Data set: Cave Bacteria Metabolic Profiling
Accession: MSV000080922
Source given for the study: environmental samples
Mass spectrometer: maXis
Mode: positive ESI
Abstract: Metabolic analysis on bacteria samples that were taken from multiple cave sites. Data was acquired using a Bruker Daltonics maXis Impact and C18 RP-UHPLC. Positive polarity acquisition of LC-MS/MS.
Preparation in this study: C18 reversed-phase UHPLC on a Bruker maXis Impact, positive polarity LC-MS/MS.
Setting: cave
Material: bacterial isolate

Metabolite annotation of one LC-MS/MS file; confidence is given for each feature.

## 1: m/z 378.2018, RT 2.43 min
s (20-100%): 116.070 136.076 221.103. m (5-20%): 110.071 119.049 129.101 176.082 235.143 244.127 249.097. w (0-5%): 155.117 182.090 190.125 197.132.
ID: Likely formula C19H27N3O5 ([M+H]+, ion C19H28N3O5+). Likely class: Carboxylic acids and derivatives.
Possible structures for C19H27N3O5 [M+H]+ (probability): 0.53 Tyr-Val-Pro, CC(C)C(NC(=O)C(N)Cc1ccc(O)cc1)C(=O)N1CCCC1C(=O)O | 0.12 Val-Tyr-Pro, CC(C)C(N)C(=O)NC(Cc1ccc(O)cc1)C(=O)N1CCCC1C(=O)O | 0.35 none of these
Fragment ions: m/z 110.071 C5H8N3+ | m/z 116.070 C5H10NO2+ | m/z 119.049 C8H7O+ | m/z 129.101 C6H13N2O+ | m/z 136.076 C8H10NO+ | m/z 155.117 C8H15N2O+ | m/z 176.082 C9H10N3O+ | m/z 197.132 C15H17+ loss of C4H11N3O5 | m/z 235.143 C13H19N2O2+ loss of C6H9NO3 | m/z 244.127 C10H18N3O4+ loss of C9H10O

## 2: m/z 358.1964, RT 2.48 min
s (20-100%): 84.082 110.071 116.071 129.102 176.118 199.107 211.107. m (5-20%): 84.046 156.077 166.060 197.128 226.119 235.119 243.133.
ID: Likely formula C16H27N3O6 ([M+H]+, ion C16H28N3O6+). Likely class: Carboxylic acids and derivatives.
Fragment ions: m/z 84.046 C4H6NO+ | m/z 84.082 C5H10N+ | m/z 110.071 C5H8N3+ | m/z 116.071 C5H10NO2+ | m/z 129.102 C6H13N2O+ | m/z 156.077 C6H10N3O2+ | m/z 166.060 C7H8N3O2+ loss of C9H20O4 | m/z 176.118 C10H14N3+ loss of C6H14O6 | m/z 197.128 C10H17N2O2+ loss of C6H11NO4 | m/z 199.107 C9H15N2O3+ loss of C7H13NO3 | m/z 211.107 C10H15N2O3+ loss of C6H13NO3 | m/z 226.119 C10H16N3O3+ loss of C6H12O3 | m/z 235.119 C10H19O6+ loss of C6H9N3 | m/z 243.133 C11H19N2O4+ loss of C5H9NO2

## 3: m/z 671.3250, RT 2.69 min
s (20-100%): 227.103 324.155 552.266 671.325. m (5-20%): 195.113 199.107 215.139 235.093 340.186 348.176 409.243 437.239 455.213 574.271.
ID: Likely formula C29H46N6O12 ([M+H]+, ion C29H47N6O12+). Likely class: Polypeptides.
Fragment ions: m/z 195.113 C10H15N2O2+ | m/z 199.107 C9H15N2O3+ | m/z 215.139 C10H19N2O3+ | m/z 552.266 C25H38N5O9+ loss of C4H9NO3 | m/z 574.271 C24H40N5O11+ loss of C5H7NO | m/z 671.325 C29H47N6O12+ precursor

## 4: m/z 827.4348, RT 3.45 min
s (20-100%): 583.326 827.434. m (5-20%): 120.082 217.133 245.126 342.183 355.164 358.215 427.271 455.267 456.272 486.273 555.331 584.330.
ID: Likely formula C40H58N8O11 ([M+H]+, ion C40H59N8O11+). Likely class: Polypeptides.
Fragment ions: m/z 120.082 C8H10N+ | m/z 217.133 C13H17N2O+ | m/z 827.434 C40H59N8O11+ precursor

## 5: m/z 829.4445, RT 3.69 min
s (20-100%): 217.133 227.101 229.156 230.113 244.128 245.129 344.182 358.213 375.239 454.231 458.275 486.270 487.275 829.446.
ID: Likely formula C40H60N8O11 ([M+H]+, ion C40H61N8O11+). Likely class: Polypeptides.
Fragment ions: m/z 217.133 C13H17N2O+ | m/z 229.156 C11H21N2O3+ | m/z 829.446 C40H61N8O11+ precursor

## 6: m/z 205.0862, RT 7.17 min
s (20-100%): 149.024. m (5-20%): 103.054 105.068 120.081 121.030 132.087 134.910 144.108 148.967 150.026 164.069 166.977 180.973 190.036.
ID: Composition C12H13O3+; not identified further.
Fragment ions: m/z 103.054 C8H7+ loss of C4H6O3 | m/z 121.030 C7H5O2+ loss of C5H8O | m/z 149.024 C8H5O3+ loss of C4H8
